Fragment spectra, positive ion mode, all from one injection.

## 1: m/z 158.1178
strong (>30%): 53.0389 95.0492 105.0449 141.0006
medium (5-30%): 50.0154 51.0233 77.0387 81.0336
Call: Ion formula C8H16NO2+; adduct and structure open. Elutes at 349 s. Energy setting: 57.
Peak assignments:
- m/z 51.0233 C4H3+
- m/z 53.0389 C4H5+
- m/z 77.0387 C6H5+
- m/z 81.0336 C5H5O+
- m/z 95.0492 C6H7O+

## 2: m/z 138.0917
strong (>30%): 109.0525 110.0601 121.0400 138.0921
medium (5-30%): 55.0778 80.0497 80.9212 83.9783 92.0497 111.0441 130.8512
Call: C8H12NO+; most likely C8H11NO as [M+H]+. No structure assigned. Elutes at 354 s. Energy setting: 57.
Peak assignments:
- m/z 80.0497 C5H6N+
- m/z 92.0497 C6H6N+
- m/z 109.0525 C6H7NO+•
- m/z 110.0601 C6H8NO+
- m/z 138.0921 C8H12NO+ (precursor)

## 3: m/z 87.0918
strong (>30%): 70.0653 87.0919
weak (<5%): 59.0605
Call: Ion formula C4H11N2+; adduct and structure open. Elutes at 349 s. Energy setting: 57.
Peak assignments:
- m/z 59.0605 C2H7N2+
- m/z 70.0653 C4H8N+
- m/z 87.0919 C4H11N2+ (precursor)
Possible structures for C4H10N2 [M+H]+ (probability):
- 3-iminobutan-2-amine, CC(=N)C(C)N 12%
- 2-methylcyclopropane-1,1-diamine, CC1CC1(N)N 5%
- other 83%

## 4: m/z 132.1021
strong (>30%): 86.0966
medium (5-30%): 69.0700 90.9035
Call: C6H14NO2+; most likely C6H13NO2 as [M+H]+. No structure assigned. Elutes at 356 s. Energy setting: 57.
Peak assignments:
- m/z 69.0700 C5H9+
- m/z 86.0966 C5H12N+
Possible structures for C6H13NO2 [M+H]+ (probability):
- Leucine, CC(C)CC(N)C(=O)O 27%
- Norleucine, CCCCC(N)C(=O)O 5%
- other 68%

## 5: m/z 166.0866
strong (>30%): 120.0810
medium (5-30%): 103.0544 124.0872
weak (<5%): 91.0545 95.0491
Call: Neutral formula C9H11NO2 ([M+H]+); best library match Phenylalanine, SMILES NC(Cc1ccccc1)C(=O)O. Elutes at 356 s. Energy setting: 57.
Peak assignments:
- m/z 91.0545 C7H7+
- m/z 95.0491 C6H7O+
- m/z 103.0544 C8H7+
- m/z 120.0810 C8H10N+

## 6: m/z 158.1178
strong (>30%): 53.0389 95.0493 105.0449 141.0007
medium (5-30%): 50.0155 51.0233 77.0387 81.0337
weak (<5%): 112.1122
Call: Ion formula C8H16NO2+; adduct and structure open. Elutes at 354 s. Energy setting: 57.
Peak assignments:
- m/z 51.0233 C4H3+
- m/z 53.0389 C4H5+
- m/z 77.0387 C6H5+
- m/z 81.0337 C5H5O+
- m/z 95.0493 C6H7O+
- m/z 112.1122 C7H14N+

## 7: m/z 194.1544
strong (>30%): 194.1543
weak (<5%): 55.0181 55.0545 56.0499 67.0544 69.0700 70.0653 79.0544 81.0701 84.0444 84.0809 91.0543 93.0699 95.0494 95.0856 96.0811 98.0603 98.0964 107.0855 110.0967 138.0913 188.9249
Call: C12H20NO+; most likely C12H19NO as [M+H]+. No structure assigned. Elutes at 352 s. Energy setting: 57.
Peak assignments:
- m/z 55.0181 C3H3O+
- m/z 55.0545 C4H7+
- m/z 56.0499 C3H6N+
- m/z 67.0544 C5H7+
- m/z 69.0700 C5H9+
- m/z 70.0653 C4H8N+
- m/z 79.0544 C6H7+
- m/z 81.0701 C6H9+
- m/z 84.0444 C4H6NO+
- m/z 84.0809 C5H10N+
- m/z 91.0543 C7H7+
- m/z 93.0699 C7H9+
- m/z 95.0494 C6H7O+
- m/z 95.0856 C7H11+
- m/z 96.0811 C6H10N+
- m/z 98.0603 C5H8NO+
- m/z 98.0964 C6H12N+
- m/z 107.0855 C8H11+
- m/z 110.0967 C7H12N+
- m/z 138.0913 C8H12NO+
- m/z 194.1543 C12H20NO+ (precursor)
Possible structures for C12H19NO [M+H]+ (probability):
- 1-azatricyclo[7.3.1.05,13]tridecan-2-one, O=C1CCC2CCCC3CCCN1C32 15%
- 4-methyl-9-azatricyclo[7.3.0.03,5]dodecan-8-one, CC1C2CCC(=O)N3CCCC3CC12 6%
- C=CCC1CCCC(=O)N2CCCC12 5%
- other 74%

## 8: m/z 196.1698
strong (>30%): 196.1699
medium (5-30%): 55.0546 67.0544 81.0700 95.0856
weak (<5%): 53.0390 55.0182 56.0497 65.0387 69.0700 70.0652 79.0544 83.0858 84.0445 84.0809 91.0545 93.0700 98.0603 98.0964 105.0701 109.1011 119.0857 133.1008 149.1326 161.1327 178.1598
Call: C12H22NO+; most likely C12H21NO as [M+H]+. No structure assigned. Elutes at 349 s. Energy setting: 57.
Peak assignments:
- m/z 53.0390 C4H5+
- m/z 55.0182 C3H3O+
- m/z 55.0546 C4H7+
- m/z 56.0497 C3H6N+
- m/z 65.0387 C5H5+
- m/z 67.0544 C5H7+
- m/z 69.0700 C5H9+
- m/z 70.0652 C4H8N+
- m/z 79.0544 C6H7+
- m/z 81.0700 C6H9+
- m/z 83.0858 C6H11+
- m/z 84.0445 C4H6NO+
- m/z 84.0809 C5H10N+
- m/z 91.0545 C7H7+
- m/z 93.0700 C7H9+
- m/z 95.0856 C7H11+
- m/z 98.0603 C5H8NO+
- m/z 98.0964 C6H12N+
- m/z 105.0701 C8H9+
- m/z 109.1011 C8H13+
- m/z 119.0857 C9H11+
- m/z 133.1008 C10H13+
- m/z 149.1326 C11H17+
- m/z 161.1327 C12H17+
- m/z 178.1598 C12H20N+
- m/z 196.1699 C12H22NO+ (precursor)
Possible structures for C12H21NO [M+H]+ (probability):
- 5-[(E)-oct-1-enyl]pyrrolidin-2-one, CCCCCCC=CC1CCC(=O)N1 16%
- other 84%

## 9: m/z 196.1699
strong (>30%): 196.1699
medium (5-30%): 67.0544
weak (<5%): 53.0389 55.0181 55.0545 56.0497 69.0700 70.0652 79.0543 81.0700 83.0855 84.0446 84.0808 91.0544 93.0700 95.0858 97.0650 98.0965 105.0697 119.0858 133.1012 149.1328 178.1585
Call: C12H22NO+; most likely C12H21NO as [M+H]+. No structure assigned. Elutes at 354 s. Energy setting: 57.
Peak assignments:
- m/z 53.0389 C4H5+
- m/z 55.0181 C3H3O+
- m/z 55.0545 C4H7+
- m/z 56.0497 C3H6N+
- m/z 67.0544 C5H7+
- m/z 69.0700 C5H9+
- m/z 70.0652 C4H8N+
- m/z 79.0543 C6H7+
- m/z 81.0700 C6H9+
- m/z 83.0855 C6H11+
- m/z 84.0446 C4H6NO+
- m/z 84.0808 C5H10N+
- m/z 91.0544 C7H7+
- m/z 93.0700 C7H9+
- m/z 95.0858 C7H11+
- m/z 97.0650 C6H9O+
- m/z 98.0965 C6H12N+
- m/z 105.0697 C8H9+
- m/z 119.0858 C9H11+
- m/z 133.1012 C10H13+
- m/z 149.1328 C11H17+
- m/z 178.1585 C12H20N+
- m/z 196.1699 C12H22NO+ (precursor)
Possible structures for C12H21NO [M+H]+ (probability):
- 5-[(E)-oct-1-enyl]pyrrolidin-2-one, CCCCCCC=CC1CCC(=O)N1 16%
- other 84%

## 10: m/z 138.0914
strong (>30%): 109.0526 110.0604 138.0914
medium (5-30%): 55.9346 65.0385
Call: C8H12NO+; most likely C8H11NO as [M+H]+. No structure assigned. Elutes at 350 s. Energy setting: 57.
Peak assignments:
- m/z 65.0385 C5H5+
- m/z 109.0526 C6H7NO+•
- m/z 110.0604 C6H8NO+
- m/z 138.0914 C8H12NO+ (precursor)

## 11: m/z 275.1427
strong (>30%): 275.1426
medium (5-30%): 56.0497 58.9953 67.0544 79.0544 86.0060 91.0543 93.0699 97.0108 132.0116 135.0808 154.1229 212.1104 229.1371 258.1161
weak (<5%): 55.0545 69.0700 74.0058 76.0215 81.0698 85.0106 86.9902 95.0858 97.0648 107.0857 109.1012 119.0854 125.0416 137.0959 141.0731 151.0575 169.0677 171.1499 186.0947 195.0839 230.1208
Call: C12H23N2O3S+; most likely C12H22N2O3S as [M+H]+. No structure assigned. Elutes at 349 s. Energy setting: 57.
Peak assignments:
- m/z 55.0545 C4H7+
- m/z 56.0497 C3H6N+
- m/z 58.9953 C2H3S+
- m/z 67.0544 C5H7+
- m/z 69.0700 C5H9+
- m/z 74.0058 C2H4NS+
- m/z 76.0215 C2H6NS+
- m/z 79.0544 C6H7+
- m/z 81.0698 C6H9+
- m/z 85.0106 C4H5S+
- m/z 86.0060 C3H4NS+
- m/z 86.9902 C3H3OS+
- m/z 91.0543 C7H7+
- m/z 93.0699 C7H9+
- m/z 95.0858 C7H11+
- m/z 97.0108 C5H5S+
- m/z 97.0648 C6H9O+
- m/z 107.0857 C8H11+
- m/z 109.1012 C8H13+
- m/z 119.0854 C9H11+
- m/z 125.0416 C7H9S+
- m/z 132.0116 C4H6NO2S+
- m/z 135.0808 C9H11O+
- m/z 137.0959 C9H13O+
- m/z 141.0731 C8H13S+
- m/z 151.0575 C9H11S+
- m/z 154.1229 C9H16NO+
- m/z 169.0677 C9H13OS+
- m/z 171.1499 C9H19N2O+
- m/z 186.0947 C9H16NOS+
- m/z 195.0839 C11H15OS+
- m/z 212.1104 C11H18NOS+
- m/z 229.1371 C11H21N2OS+
- m/z 230.1208 C11H20NO2S+
- m/z 258.1161 C12H20NO3S+
- m/z 275.1426 C12H23N2O3S+ (precursor)
Possible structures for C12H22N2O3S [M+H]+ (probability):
- NC(=O)CCCCCCCC1NC(C(=O)O)CS1 (in silico) 13%
- other 87%

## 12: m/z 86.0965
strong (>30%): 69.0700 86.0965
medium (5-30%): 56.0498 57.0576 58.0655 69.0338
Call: Ion formula C5H12N+; adduct and structure open. Elutes at 348 s. Energy setting: 57.
Peak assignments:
- m/z 56.0498 C3H6N+
- m/z 58.0655 C3H8N+
- m/z 69.0700 C5H9+
- m/z 86.0965 C5H12N+ (precursor)

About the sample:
Source given for the study: Eggerthella lenta
Acquired on: Thermo Q Exactive HF hybrid Orbitrap
Sample metadata: time: 44; time point: TP3; arg group: HR; strain: c; sample: HR_c_TP3i_1
Data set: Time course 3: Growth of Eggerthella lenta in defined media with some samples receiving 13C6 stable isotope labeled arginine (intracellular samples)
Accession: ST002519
